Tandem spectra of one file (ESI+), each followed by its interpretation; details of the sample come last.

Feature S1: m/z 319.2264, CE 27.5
81.0696 [33] C6H9+ / 95.0853 [33] C7H11+ / 105.0697 [100] C8H9+ / 107.0852 [39] C8H11+ / 116.9856 [41] / 119.0851 [51] C9H11+
131.0852 [56] C10H11+ / 134.9963 [33] / 145.1009 [62] C11H13+ / 157.1008 [32] C12H13+ / 159.1165 [53] C12H15+ / 185.1319 [33] C14H17+
283.2041 [40] C20H27O+ / 301.2148 [45] C20H29O2+
Annotation: Ion C20H31O3+, likely [M+H]+ of C20H30O3; structure open.

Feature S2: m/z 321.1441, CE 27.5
56.9650 [19] / 97.0282 [26] C5H5O2+ / 130.0649 [42] C9H8N+ / 132.0805 [34] C9H10N+ / 144.0805 [59] C10H10N+ / 154.0649 [16] C11H8N+
158.0836 [42] C10H10N2+• / 159.0913 [31] C10H11N2+ / 162.0757 [35] C6H12NO4+ / 171.0913 [42] C11H11N2+ / 183.0913 [21] C12H11N2+ / 192.0324 [16]
279.0647 [19] / 303.1333 [100] C16H19N2O4+
Annotation: Tentative composition C16H21N2O5+.

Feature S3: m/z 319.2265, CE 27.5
81.0696 [53] C6H9+ / 93.0697 [58] C7H9+ / 95.0853 [57] C7H11+ / 98.9750 [56] / 105.0696 [90] C8H9+ / 107.0854 [76] C8H11+
116.9856 [63] / 119.0853 [68] C9H11+ / 131.0852 [55] C10H11+ / 145.1010 [70] C11H13+ / 159.1164 [55] C12H15+ / 177.0067 [45]
283.2048 [100] C20H27O+ / 301.2160 [83] C20H29O2+
Annotation: The ion is C20H31O3+.

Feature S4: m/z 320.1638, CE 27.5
69.0698 [17] C5H9+ / 70.0651 [23] C4H8N+ / 72.0807 [13] C4H10N+ / 84.0807 [19] C5H10N+ / 86.0962 [100] C5H12N+ / 88.0391 [13] C3H6NO2+
118.0646 [8] C8H8N+ / 130.0649 [20] C9H8N+ / 132.0807 [10] C9H10N+ / 144.0807 [8] C10H10N+ / 146.0599 [33] C9H8NO+ / 150.0579 [12] C5H12NO2S+
159.0916 [8] C10H11N2+ / 188.0703 [36]
Annotation: Ion C13H26N3O4S+, likely [M+H]+ of C13H25N3O4S; structure open.
Chance of each structure for C13H25N3O4S [M+H]+: Ile-Gly-Met, CCC(C)C(N)C(=O)NCC(=O)NC(CCSC)C(=O)O (0.30) | other (0.70)

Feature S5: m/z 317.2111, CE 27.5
55.0544 [19] C4H7+ / 56.9649 [19] / 81.0696 [20] C6H9+ / 91.0539 [36] C7H7+ / 105.0696 [28] C8H9+ / 116.9855 [24]
117.0696 [19] C9H9+ / 129.0695 [26] C10H9+ / 131.0851 [46] C10H11+ / 143.0852 [31] C11H11+ / 145.1011 [20] C11H13+ / 171.1165 [100] C13H15+
189.1272 [32] C13H17O+ / 317.2106 [24] C20H29O3+ (precursor)
Annotation: The ion is C20H29O3+.

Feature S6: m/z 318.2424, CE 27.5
81.0696 [4] C6H9+ / 91.0540 [7] C7H7+ / 95.0852 [5] C7H11+ / 100.0753 [6] C5H10NO+ / 105.0696 [15] C8H9+ / 117.0695 [7] C9H9+
119.0852 [4] C9H11+ / 131.0852 [12] C10H11+ / 143.0853 [9] C11H11+ / 145.1009 [20] C11H13+ / 157.1007 [7] C12H13+ / 159.1165 [10] C12H15+
300.2308 [4] C20H30NO+ / 318.2420 [100] C20H32NO2+ (precursor)
Annotation: Ion C20H32NO2+, likely [M+H]+ of C20H31NO2; structure open.
Chance of each structure for C20H31NO2 [M+H]+: CC12CCC3C(CC=C4CC(O)CCC43C3CN3)C1CCC2O (0.05) | CC1CC2C3CCN4C(C)C(=O)CCC4(C)C3CCC2(C)C1=O (0.05) | CC(=O)C1CCC2C3CCC4NC(=O)CCC4(C)C3CCC12C (0.04) | other (0.86)

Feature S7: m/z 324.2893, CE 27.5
55.0546 [14] C4H7+ / 62.0602 [100] C2H8NO+ / 67.0543 [34] C5H7+ / 69.0699 [15] C5H9+ / 79.0539 [8] C6H7+ / 81.0697 [29] C6H9+
93.0697 [13] C7H9+ / 95.0853 [25] C7H11+ / 105.0698 [3] / 107.0852 [4] C8H11+ / 109.1008 [10] C8H13+ / 137.0960 [3]
165.1269 [7] C11H17O+ / 324.2900 [13] C20H38NO2+ (precursor)
Annotation: [M+H]+ of NAE 18:2, C20H37NO2.

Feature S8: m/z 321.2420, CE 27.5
69.0698 [41] C5H9+ / 81.0697 [52] C6H9+ / 91.0540 [44] C7H7+ / 93.0696 [43] C7H9+ / 95.0852 [63] C7H11+ / 105.0695 [72] C8H9+
119.0854 [51] C9H11+ / 131.0852 [48] C10H11+ / 133.1007 [42] C10H13+ / 143.0855 [43] C11H11+ / 145.1008 [52] C11H13+ / 157.1006 [49] C12H13+
267.2099 [54] C20H27+ / 285.2206 [100] C20H29O+
Annotation: Ion C20H33O3+, likely [M+H]+ of C20H32O3; structure open.
Chance of each structure: aphidicolin, CC1(CO)C(O)CCC2(C)C1CCC1CC3CC12CCC3(O)CO as [M+H-H2O]+ (0.07) | CC1(C)CCC(O)C2(C)C1CCC13CC4CC(OC4(CO)C1)C32 as [M+H]+ (0.05) | CC1C(=O)C23CC(O)C4C(C)(C)CCCC4(C)C2C(O)CC1C3 as [M+H]+ (0.05) | other (0.83)

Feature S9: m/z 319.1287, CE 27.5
162.0546 [9] C9H8NO2+ / 198.0780 [19] C12H10N2O+• / 212.0930 [17] C13H12N2O+• / 213.1019 [30] C13H13N2O+ / 225.0653 [15] C13H9N2O2+ / 226.0732 [50] C13H10N2O2+•
229.0966 [13] C13H13N2O2+ / 240.0882 [19] C14H12N2O2+• / 241.0967 [100] C14H13N2O2+ / 255.1124 [17] C15H15N2O2+ / 256.0961 [40] C15H14NO3+ / 283.1070 [49] C16H15N2O3+
301.1175 [18] C16H17N2O4+ / 302.1010 [11] C16H16NO5+
Annotation: Ion C16H19N2O5+, likely [M+H]+ of C16H18N2O5; structure open.
Chance of each structure for C16H18N2O5 [M+H]+: C=CC1=C(C)C(=O)NC1(O)C=C1NC(=O)C(CCC(=O)O)=C1C (0.19) | C=CC1=C(C)C(=O)NC1=CC1(O)NC(=O)C(CCC(=O)O)=C1C (0.08) | C=CC1=C(C)C(O)(C=C2NC(=O)C(CCC(=O)O)=C2C)NC1=O (0.06) | other (0.67)

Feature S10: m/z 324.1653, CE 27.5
69.0335 [17] C4H5O+ / 70.0651 [21] / 72.0807 [15] / 81.0697 [48] C6H9+ / 84.0806 [29] / 85.0283 [61] C4H5O2+
86.0962 [18] / 97.0283 [21] C5H5O2+ / 99.0803 [17] C6H11O+ / 109.0647 [47] C7H9O+ / 120.0808 [10] / 127.0391 [12] C6H7O3+
127.0751 [63] C7H11O2+ / 145.0858 [100] C7H13O3+
Annotation: The ion is C13H26NO8+.

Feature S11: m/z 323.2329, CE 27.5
67.0543 [41] C5H7+ / 79.0540 [27] C6H7+ / 81.0698 [43] C6H9+ / 91.0540 [26] C7H7+ / 93.0697 [31] C7H9+ / 95.0853 [33] C7H11+
98.0963 [30] C6H12N+ / 105.0698 [27] C8H9+ / 119.0854 [26] C9H11+ / 161.1323 [19] C12H17+ / 178.1586 [34] C12H20N+ / 196.1694 [28] C12H22NO+
305.2222 [36] C18H29N2O2+ / 323.2324 [100] C18H31N2O3+ (precursor)
Annotation: Ion C18H31N2O3+, likely [M+H]+ of C18H30N2O3; structure open.

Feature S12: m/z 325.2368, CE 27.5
55.0545 [40] C4H7+ / 67.0541 [42] C5H7+ / 69.0696 [41] C5H9+ / 79.0541 [40] C6H7+ / 81.0696 [85] C6H9+ / 93.0696 [43] C7H9+
95.0854 [55] C7H11+ / 107.0853 [43] C8H11+ / 109.0646 [84] C7H9O+ / 116.9855 [44] / 134.9963 [53] / 165.1269 [64] C11H17O+
289.2153 [100] C19H29O2+ / 307.2257 [86] C19H31O3+
Annotation: The ion is C19H33O4+.

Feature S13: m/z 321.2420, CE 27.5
81.0697 [42] C6H9+ / 91.0540 [47] C7H7+ / 93.0696 [53] C7H9+ / 95.0852 [57] C7H11+ / 105.0697 [47] C8H9+ / 107.0853 [49] C8H11+
109.1010 [83] C8H13+ / 117.0695 [45] C9H9+ / 119.0853 [42] C9H11+ / 131.0852 [89] C10H11+ / 135.1164 [42] C10H15+ / 143.0853 [54] C11H11+
145.1008 [42] C11H13+ / 285.2205 [100] C20H29O+
Annotation: Ion C20H33O3+, likely [M+H]+ of C20H32O3; structure open.
Chance of each structure: aphidicolin, CC1(CO)C(O)CCC2(C)C1CCC1CC3CC12CCC3(O)CO as [M+H-H2O]+ (0.07) | CC1(C)CCC(O)C2(C)C1CCC13CC4CC(OC4(CO)C1)C32 as [M+H]+ (0.05) | CC1C(=O)C23CC(O)C4C(C)(C)CCCC4(C)C2C(O)CC1C3 as [M+H]+ (0.05) | other (0.83)

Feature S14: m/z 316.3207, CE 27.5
57.0701 [32] C4H9+ / 70.0651 [30] / 71.0854 [14] C5H11+ / 83.0852 [1] / 85.1011 [9] C6H13+ / 88.0755 [43]
95.0855 [1] / 106.0861 [40] / 154.9407 [1] / 172.9519 [4] / 298.3095 [1] / 316.3203 [100] C19H42NO2+ (precursor)
Annotation: The ion is C19H42NO2+.

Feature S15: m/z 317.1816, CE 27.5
69.0698 [14] C5H9+ / 72.0806 [9] C4H10N+ / 84.0442 [15] C4H6NO+ / 86.0962 [100] C5H12N+ / 87.0551 [11] C3H7N2O+ / 90.0548 [7] C3H8NO2+
96.0806 [8] C6H10N+ / 98.0234 [11] C4H4NO2+ / 138.0912 [6] C8H12NO+ / 141.1019 [18] C7H13N2O+ / 155.1176 [19] C8H15N2O+ / 183.1125 [9] C9H15N2O2+
200.1390 [36] C9H18N3O2+ / 228.1339 [9] C10H18N3O3+
Annotation: Ion C13H25N4O5+, likely [M+H]+ of C13H24N4O5; structure open.
Chance of each structure for C13H24N4O5 [M+H]+: Asn-Ile-Ala, CCC(C)C(NC(=O)C(N)CC(N)=O)C(=O)NC(C)C(=O)O (0.21) | Asn-Leu-Ala, CC(C)CC(NC(=O)C(N)CC(N)=O)C(=O)NC(C)C(=O)O (0.06) | other (0.73)

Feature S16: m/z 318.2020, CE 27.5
55.0545 [7] C4H7+ / 60.0445 [41] C2H6NO+ / 70.0651 [3] / 72.0806 [100] C4H10N+ / 84.0807 [5] C5H10N+ / 86.0962 [41] C5H12N+
87.0551 [24] C3H7N2O+ / 96.0806 [4] / 114.0911 [30] C6H12NO+ / 132.1015 [4] C6H14NO2+ / 159.1125 [89] C7H15N2O2+ / 173.1281 [14] C8H17N2O2+
187.1073 [21] C8H15N2O3+ / 201.1230 [3]
Annotation: Ion C14H28N3O5+, likely [M+H]+ of C14H27N3O5; structure open. Class: Carboxylic acids and derivatives.
Chance of each structure for C14H27N3O5 [M+H]+: Ser-Val-Leu, CC(C)CC(NC(=O)C(NC(=O)C(N)CO)C(C)C)C(=O)O (0.12) | Ser-Leu-Val, CC(C)CC(NC(=O)C(N)CO)C(=O)NC(C(=O)O)C(C)C (0.06) | Ser-Val-Ile, CCC(C)C(NC(=O)C(NC(=O)C(N)CO)C(C)C)C(=O)O (0.04) | other (0.78)

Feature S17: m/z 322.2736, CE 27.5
55.0544 [18] C4H7+ / 58.0289 [23] C2H4NO+ / 67.0540 [19] C5H7+ / 69.0698 [27] C5H9+ / 71.0854 [30] C5H11+ / 79.0540 [18] C6H7+
81.0697 [38] C6H9+ / 93.0696 [29] C7H9+ / 95.0854 [31] C7H11+ / 107.0852 [19] C8H11+ / 109.0648 [20] C7H9O+ / 165.1270 [31] C11H17O+
291.2302 [44] C19H31O2+ / 322.2734 [100] C20H36NO2+ (precursor)
Annotation: The ion is C20H36NO2+.

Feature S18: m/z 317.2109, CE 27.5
67.0542 [15] C5H7+ / 69.0699 [21] C5H9+ / 70.0651 [15] / 81.0697 [20] C6H9+ / 88.0754 [20] / 93.0697 [21] C7H9+
105.0697 [17] C8H9+ / 107.0855 [13] C8H11+ / 121.0646 [100] C8H9O+ / 135.0802 [37] C9H11O+ / 147.0800 [14] C10H11O+ / 227.1423 [18] C16H19O+
256.2628 [18] / 317.2101 [72] C20H29O3+ (precursor)
Annotation: Precursor ion composition C20H29O3+; no structure assigned.

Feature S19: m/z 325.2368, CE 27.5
55.0545 [39] C4H7+ / 67.0543 [26] C5H7+ / 69.0699 [35] C5H9+ / 71.0854 [36] C5H11+ / 81.0696 [56] C6H9+ / 93.0696 [38] C7H9+
95.0488 [22] C6H7O+ / 95.0853 [48] C7H11+ / 107.0851 [21] C8H11+ / 109.0646 [69] C7H9O+ / 165.1271 [84] C11H17O+ / 261.2200 [38] C18H29O+
289.2153 [55] C19H29O2+ / 307.2260 [100] C19H31O3+
Annotation: Ion C19H33O4+, likely [M+H]+ of C19H32O4; structure open.

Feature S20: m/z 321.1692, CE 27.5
55.0181 [35] C3H3O+ / 98.9751 [52] / 116.9858 [59] / 134.9964 [44] / 161.0959 [32] C11H13O+ / 177.0065 [49]
187.1114 [42] C13H15O+ / 189.0907 [100] C12H13O2+ / 191.0702 [61] C11H11O3+ / 193.0495 [37] C10H9O4+ / 205.0861 [43] C12H13O3+ / 217.0858 [71] C13H13O3+
285.1484 [69] C18H21O3+ / 303.1589 [86] C18H23O4+
Annotation: Ion C18H25O5+, likely [M+H]+ of C18H24O5; structure open.

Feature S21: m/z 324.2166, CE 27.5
69.0698 [14] C5H9+ / 81.0697 [9] C6H9+ / 83.0489 [6] C5H7O+ / 86.0962 [100] C5H12N+ / 91.0540 [11] C7H7+ / 93.0698 [12] C7H9+
105.0697 [19] C8H9+ / 109.0646 [11] C7H9O+ / 132.1017 [16] C6H14NO2+ / 133.1009 [18] C10H13+ / 147.1165 [10] C11H15+ / 151.1115 [23] C10H15O+
278.2108 [15] C17H28NO2+ / 324.2166 [12] C18H30NO4+ (precursor)
Annotation: [M+H]+ of JA-L-Ile (C18H29NO4); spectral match. C(=CCC)CC1C(=O)CCC1CC(=O)NC(C(=O)O)C(C)CC Isomers are not excluded. Belongs to Organic acids and derivatives > Carboxylic acids and derivatives.

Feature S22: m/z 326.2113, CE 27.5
67.0543 [17] C5H7+ / 69.0700 [10] C5H9+ / 81.0696 [32] C6H9+ / 91.0540 [22] C7H7+ / 93.0699 [24] C7H9+ / 95.0854 [11] C7H11+
105.0697 [100] C8H9+ / 107.0853 [40] C8H11+ / 109.1011 [22] C8H13+ / 119.0855 [88] C9H11+ / 131.0855 [10] C10H11+ / 134.9959 [21]
253.1572 [17] / 326.2099 [47] C21H28NO2+ (precursor)
Annotation: Tentative composition C21H28NO2+.

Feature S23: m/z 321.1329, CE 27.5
81.0698 [26] C6H9+ / 91.0541 [28] C7H7+ / 105.0697 [87] C8H9+ / 131.0853 [38] C10H11+ / 145.1009 [55] C11H13+ / 159.1165 [100] C12H15+
173.0956 [32] C12H13O+ / 187.0749 [48] C12H11O2+ / 187.1114 [57] C13H15O+ / 215.1058 [56] C14H15O2+ / 233.1169 [47] C14H17O3+ / 243.1009 [40] C15H15O3+
261.1117 [64] C15H17O4+ / 321.1325 [53] C17H21O6+ (precursor)
Annotation: Ion C17H21O6+, likely [M+H]+ of C17H20O6; structure open.

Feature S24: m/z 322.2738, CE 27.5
55.0544 [8] C4H7+ / 62.0601 [100] C2H8NO+ / 67.0543 [27] C5H7+ / 69.0699 [5] C5H9+ / 79.0541 [15] C6H7+ / 81.0698 [20] C6H9+
91.0542 [9] C7H7+ / 93.0697 [14] C7H9+ / 95.0852 [9] C7H11+ / 98.9753 [5] / 116.9856 [14] / 134.9961 [14]
258.9962 [5] / 277.0068 [13]
Annotation: [M+H]+ of NAE 18:3, C20H35NO2; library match, given at the level the spectrum supports. The chain is known only by its carbons and double bonds. (N-acylethanolamine). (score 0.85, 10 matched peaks).

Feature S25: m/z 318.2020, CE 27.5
55.0545 [7] C4H7+ / 69.0699 [4] C5H9+ / 70.0650 [4] / 72.0807 [63] C4H10N+ / 84.0442 [8] C4H6NO+ / 86.0962 [100] C5H12N+
88.0390 [5] C3H6NO2+ / 141.1017 [4] / 143.1175 [5] C7H15N2O+ / 156.1017 [5] C8H14NO2+ / 185.1645 [16] C10H21N2O+ / 201.1232 [14] C9H17N2O3+
213.1592 [9] C11H21N2O2+ / 219.1339 [4]
Annotation: Ion C14H28N3O5+, likely [M+H]+ of C14H27N3O5; structure open. Class: Polypeptides.
Chance of each structure for C14H27N3O5 [M+H]+: Val-Ile-Ser, CCC(C)C(NC(=O)C(N)C(C)C)C(=O)NC(CO)C(=O)O (0.13) | Val-Leu-Ser, CC(C)CC(NC(=O)C(N)C(C)C)C(=O)NC(CO)C(=O)O (0.06) | Ile-Val-Ser, CCC(C)C(N)C(=O)NC(C(=O)NC(CO)C(=O)O)C(C)C (0.06) | Leu-Val-Ser, CC(C)CC(N)C(=O)NC(C(=O)NC(CO)C(=O)O)C(C)C (0.03) | other (0.72)

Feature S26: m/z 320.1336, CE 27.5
60.0446 [9] / 69.0335 [12] C4H5O+ / 72.0807 [21] / 81.0333 [12] C5H5O+ / 84.0806 [23] / 85.0283 [49] C4H5O2+
86.0963 [35] / 97.0282 [13] C5H5O2+ / 109.0283 [100] C6H5O2+ / 120.0806 [19] / 127.0386 [10] C6H7O3+ / 130.0861 [9]
141.0544 [47] C7H9O3+ / 173.1282 [20]
Annotation: The ion is C13H22NO8+. Class: Organooxygen compounds.

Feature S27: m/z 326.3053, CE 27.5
55.0543 [10] C4H7+ / 57.0701 [37] C4H9+ / 67.0543 [25] C5H7+ / 69.0697 [13] C5H9+ / 71.0855 [41] C5H11+ / 72.0442 [9] C3H6NO+
81.0698 [44] C6H9+ / 95.0852 [25] C7H11+ / 231.7606 [7] / 247.1504 [5] / 326.3052 [100] C20H40NO2+ (precursor)
Annotation: The ion is C20H40NO2+.

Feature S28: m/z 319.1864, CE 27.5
67.0542 [31] C5H7+ / 69.0699 [39] C5H9+ / 70.0651 [100] C4H8N+ / 72.0807 [78] C4H10N+ / 84.0442 [90] C4H6NO+ / 84.0806 [94] C5H10N+
86.0962 [53] C5H12N+ / 109.1011 [58] C8H13+ / 110.0711 [51] / 129.1019 [37] C6H13N2O+ / 130.0648 [70] C9H8N+ / 146.0600 [85] C9H8NO+
188.0702 [74] C11H10NO2+ / 301.1742 [35] C14H25N2O5+
Annotation: Best formula C14H26N2O6 as [M+H]+; not identified further.

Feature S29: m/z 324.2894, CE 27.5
55.0543 [11] C4H7+ / 62.0602 [100] C2H8NO+ / 67.0543 [31] C5H7+ / 69.0698 [10] C5H9+ / 79.0539 [4] C6H7+ / 81.0697 [24] C6H9+
81.9146 [2] / 83.0851 [4] / 93.0699 [5] C7H9+ / 95.0853 [19] C7H11+ / 109.1012 [5] C8H13+ / 121.1026 [2]
296.9440 [2] / 324.2874 [8] C20H38NO2+ (precursor)
Annotation: [M+H]+ of NAE 18:2, C20H37NO2.

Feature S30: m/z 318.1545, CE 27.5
61.0285 [14] C2H5O2+ / 69.0335 [22] C4H5O+ / 70.0650 [13] / 72.0807 [11] / 84.0807 [18] / 85.0283 [100] C4H5O2+
86.0963 [16] / 97.0282 [24] C5H5O2+ / 109.0285 [10] C6H5O2+ / 110.0714 [11] / 121.0645 [66] C8H9O+ / 127.0388 [16] C6H7O3+
130.0647 [12] / 145.0492 [16] C6H9O4+
Annotation: The ion is C14H24NO7+. Class: Organooxygen compounds.

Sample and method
Species named by the depositors: Manihot esculenta
Mass spectrometer: Q Exactive
Study: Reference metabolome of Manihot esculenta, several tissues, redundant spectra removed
